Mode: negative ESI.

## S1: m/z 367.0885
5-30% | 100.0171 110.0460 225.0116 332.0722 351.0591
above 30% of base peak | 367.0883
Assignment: Unassigned. tR 2.0 min. Collision energy 30.

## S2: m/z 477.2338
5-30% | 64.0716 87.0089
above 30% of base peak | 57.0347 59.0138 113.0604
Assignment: Ion formula C22H37O11-; adduct and structure open. (p = 0.91). tR 2.0 min. Collision energy 30.
Peak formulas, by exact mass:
  57.0347 C3H5O-
  59.0138 C2H3O2-
  87.0089 C3H3O3-
  113.0604 C6H9O2-

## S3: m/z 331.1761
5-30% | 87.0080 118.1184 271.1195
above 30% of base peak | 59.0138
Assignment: Ion formula C16H27O7-; adduct and structure open. (p = 0.98). tR 2.0 min. Collision energy 30.
Peak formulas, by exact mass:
  59.0138 C2H3O2-
  87.0080 C3H3O3-
  271.1195 C13H19O6- (loss of C3H8O)

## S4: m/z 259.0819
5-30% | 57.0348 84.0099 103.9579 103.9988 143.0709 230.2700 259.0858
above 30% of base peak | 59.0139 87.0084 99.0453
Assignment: Ion formula C11H15O7-; adduct and structure open. (p = 0.99). tR 2.0 min. Collision energy 30.
Peak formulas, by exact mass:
  57.0348 C3H5O-
  59.0139 C2H3O2-
  87.0084 C3H3O3-
  99.0453 C5H7O2-
  143.0709 C7H11O3-

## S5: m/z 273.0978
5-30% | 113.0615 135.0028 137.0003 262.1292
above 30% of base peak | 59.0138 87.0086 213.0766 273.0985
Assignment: Ion formula C12H17O7-; adduct and structure open. (p = 0.99). tR 2.0 min. Collision energy 30.
Peak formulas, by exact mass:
  59.0138 C2H3O2-
  87.0086 C3H3O3-
  113.0615 C6H9O2-
  213.0766 C10H13O5- (loss of C2H4O2)
  273.0985 precursor

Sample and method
Mass spectrometer: Thermo Orbitrap ID-X Tribrid
Preparation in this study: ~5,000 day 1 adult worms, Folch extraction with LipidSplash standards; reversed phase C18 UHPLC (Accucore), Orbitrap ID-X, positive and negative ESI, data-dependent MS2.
Run type: pooled QC
Method: negative mode lipidomics, C18
This injection: material: Worms; chromatography: Reversed phase; Thermo Accucore Vanquish C18+ UHPLC (100 x 2.1mm, 1.5um)
Title: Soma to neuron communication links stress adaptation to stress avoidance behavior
